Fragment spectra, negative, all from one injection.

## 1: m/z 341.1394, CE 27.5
strong (>30%): 341.1400 [C20H21O5- (precursor)] 326.1161 [C19H18O5-•] 311.0929 [C18H15O5- loss of C2H6] 296.0691
medium (5-30%): 59.0139 [C2H3O2-] 252.0790 [C16H12O3-•] 267.1030 [C17H15O3- loss of C3H6O2] 327.1196 283.0978 [C17H15O4- loss of C3H6O] 251.0712 [C16H11O3- loss of C4H10O2] 240.0788 268.0742 [C16H12O4-•] 312.0958 239.0719 [C15H11O3-] 71.0139 [C3H3O2-] 89.0244 [C3H5O3-] 243.0667 [C14H11O4- loss of C6H10O]
weak (<5%): 179.0561 297.0726 224.0850 158.0375 171.1026 [C9H15O3-] 279.0670 [C17H11O4- loss of C3H10O] 281.0811 101.0246 267.0675 151.0408 253.0830
Identity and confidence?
Ion formula C20H21O5-; adduct and structure open.

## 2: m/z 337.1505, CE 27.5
strong (>30%): 337.1505 [C14H25O9- (precursor)] 59.0138 [C2H3O2-] 89.0245 [C3H5O3-] 71.0138 [C3H3O2-]
medium (5-30%): 101.0245 [C4H5O3-] 119.0350 [C4H7O4-] 113.0245 [C5H5O3-] 85.0295 [C4H5O2-]
weak (<5%): 58.0059 72.9931 [C2HO3-] 87.0089 95.0141 179.0563 143.0351 110.0247 123.0327 258.0775 75.0085 214.0881 57.0344 175.0978 161.0449 196.0770 83.0142
Which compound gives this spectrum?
Ion formula C14H25O9-; adduct and structure open.

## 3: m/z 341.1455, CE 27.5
strong (>30%): 59.0138 [C2H3O2-] 71.0139 [C3H3O2-] 89.0245 [C3H5O3-] 101.0245 [C4H5O3-]
medium (5-30%): 61.9884 113.0246 [C5H5O3-] 179.0562 [C6H11O6-] 119.0352 [C4H7O4-] 281.1246 [C11H21O8- loss of C2H4O2] 161.0458 [C6H9O5-] 85.0296 [C4H5O2-] 87.0087 [C3H3O3-] 110.0248 143.0356 [C6H7O4-] 73.0295 [C3H5O2-] 131.0349 [C5H7O4-] 107.0501 [C7H7O-] 57.0345 [C3H5O-] 95.0138 [C5H3O2-]
weak (<5%): 305.0671 125.0245 [C6H5O3-] 199.0102 [C4H7O9-] 75.0088 [C2H3O3-] 161.0244 83.0141 58.0058 72.9931 137.0243
Which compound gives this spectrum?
Ion formula C13H25O10-; adduct and structure open.

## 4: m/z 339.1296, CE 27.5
strong (>30%): 207.0874 [C8H15O6-] 101.0245 [C4H5O3-]
medium (5-30%): 71.0139 [C3H3O2-] 59.0138 [C2H3O2-] 85.0296 [C4H5O2-] 113.0246 [C5H5O3-] 73.0295 [C3H5O2-] 161.0457 [C6H9O5-] 339.1296 [C13H23O10- (precursor)] 83.0139 [C4H3O2-] 208.0909
weak (<5%): 99.0087 [C4H3O3-] 89.0246 [C3H5O3-] 57.0344 55.0188 95.0140
Annotation?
Ion formula C13H23O10-; adduct and structure open. Class: Organooxygen compounds.

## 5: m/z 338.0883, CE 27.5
strong (>30%): 162.0561 [C9H8NO2-] 99.0088 [C4H3O3-] 148.0404 [C8H6NO2-] 320.0774 [C15H14NO7- loss of H2O] 338.0880 [C15H16NO8- (precursor)]
medium (5-30%): 220.0614 [C11H10NO4-] 59.0138 [C2H3O2-] 204.0665 [C11H10NO3-] 159.0298 [C6H7O5-] 260.0564 [C13H10NO5- loss of C2H6O3] 190.0506 [C10H8NO3-] 160.0408 [C9H6NO2-] 118.0664 [C8H8N-] 218.0455 [C11H8NO4-] 174.0561 [C10H8NO2-] 71.0137 [C3H3O2-] 188.0352 [C10H6NO3-] 246.0768 163.0592 177.0195 [C9H5O4-] 236.0568 [C11H10NO5-] 202.0510 [C11H8NO3-]
weak (<5%): 248.0559 321.0810 87.0087 [C3H3O3-] 104.0505 186.0562 194.0457
Best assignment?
Ion C15H16NO8-, likely [M-H]- of C15H17NO8; structure open.
Candidates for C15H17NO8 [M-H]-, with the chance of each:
O=C(Oc1c(CO)[nH]c2ccccc12)C1OC(O)(CO)C(O)C1O, p=18%
O=C1OC(C(O)CO)C(O)C1(O)Cc1c[nH]c2cc(O)cc(O)c12 (in silico), p=13%
not listed, p=69%

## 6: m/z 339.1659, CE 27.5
strong (>30%): 59.0138 [C2H3O2-]
medium (5-30%): 148.0167 176.0114 279.1452 [C12H23O7- loss of C2H4O2]
weak (<5%): 161.0456 [C6H9O5-] 101.0245 71.0139 177.0193 85.0298 311.0787
Best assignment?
Ion C14H27O9-, likely [M+CH3COO]- of C12H24O7; structure open.

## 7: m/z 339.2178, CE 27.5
strong (>30%): 339.2176 [C19H31O5- (precursor)] 321.2072 [C19H29O4- loss of H2O] 237.1496 [C14H21O3-] 295.2280 [C18H31O3- loss of CO2] 249.2224 [C17H29O- loss of C2H2O4]
medium (5-30%): 59.0137 [C2H3O2-] 277.2168 322.2092 253.1439 235.1339 [C14H19O3-] 238.1529 155.1081 [C9H15O2-] 178.0998
weak (<5%): 183.0125 296.2314 303.1963 307.0981 309.0753 324.1012 97.0660 [C6H9O-] 71.0136 [C3H3O2-] 101.0610 [C5H9O2-] 83.0506 [C5H7O-] 219.1395 [C14H19O2-] 250.2255 57.0344 135.0450 191.1451
What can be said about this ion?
Ion C19H31O5-, likely [M-H]- of C19H32O5; structure open.

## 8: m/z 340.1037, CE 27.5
strong (>30%): 179.0350 [C9H7O4-] 135.0453 [C8H7O2-] 160.0404 [C9H6NO2-] 59.0138 [C2H3O2-] 340.1037 [C15H18NO8- (precursor)] 178.0509 [C9H8NO3-]
medium (5-30%): 71.0138 [C3H3O2-] 89.0245 [C3H5O3-] 101.0245 [C4H5O3-] 113.0245 [C5H5O3-] 162.0563 [C9H8NO2-] 148.0404 [C8H6NO2-] 119.0351 [C4H7O4-] 161.0444 161.0242 [C9H5O3-] 220.0609 85.0297 [C4H5O2-]
weak (<5%): 110.0246 232.0628 58.0060 134.0371 95.0140 72.9930 133.0297 87.0089 260.0929 107.0503
What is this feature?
Ion C15H18NO8-, likely [M-H]- of C15H19NO8; structure open.

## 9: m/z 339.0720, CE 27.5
strong (>30%): 177.0192 [C9H5O4-]
medium (5-30%): 339.0719 [C15H15O9- (precursor)] 133.0296 [C8H5O2-] 178.0225
weak (<5%): 59.0138 105.0347 [C7H5O-] 176.0114
Best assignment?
Level 2: Esculin | C15H16O9 | [M-H]- | O=c1ccc2cc(OC3OC(CO)C(O)C(O)C3O)c(O)cc2o1 The isomer Cichoriin (O=c1ccc2cc(O)c(OC3OC(CO)C(O)C(O)C3O)cc2o1) fits about as well. Class: Coumarins and derivatives. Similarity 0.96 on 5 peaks.

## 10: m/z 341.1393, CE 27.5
strong (>30%): 123.0089 148.0531 [C9H8O2-•] 162.0322 [C9H6O3-•] 341.1389 [C20H21O5- (precursor)] 138.0324 [C7H6O3-•] 177.0558 [C10H9O3-] 163.0764 [C10H11O2-] 59.0138 [C2H3O2-]
medium (5-30%): 108.0217 [C6H4O2-•] 123.0454 [C7H7O2-] 67.0190 [C4H3O-] 134.0377 [C8H6O2-•] 95.0139 [C5H3O2-] 111.0090 [C5H3O3-] 163.0399 [C9H7O3-] 89.0246 [C3H5O3-] 71.0139 [C3H3O2-] 179.0561 326.1152 199.0069 178.0591
weak (<5%): 101.0250 [C4H5O3-] 119.0351 [C4H7O4-] 125.0243 [C6H5O3-] 326.1896 109.0295 [C6H5O2-] 149.0568 181.1600
Which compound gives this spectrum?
Ion formula C20H21O5-; adduct and structure open.

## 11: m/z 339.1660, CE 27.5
strong (>30%): 59.0138 [C2H3O2-]
medium (5-30%): 176.0113 279.1447 [C12H23O7- loss of C2H4O2] 148.0166 177.0188 [C9H5O4-]
weak (<5%): 71.0138 101.0245 161.0457 70.0832
What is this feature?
Ion C14H27O9-, likely [M+CH3COO]- of C12H24O7; structure open.

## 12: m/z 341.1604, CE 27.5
strong (>30%): 59.0138 [C2H3O2-]
medium (5-30%): 179.1076 [C11H15O2-]
weak (<5%): 71.0139 89.0246
Which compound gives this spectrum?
Ion C17H25O7-, likely [M-H]- of C17H26O7; structure open.

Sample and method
Species named by the depositors: Laurus nobilis
Instrument: Q Exactive
Data set: Reference metabolome of Laurus nobilis, several tissues, redundant spectra removed
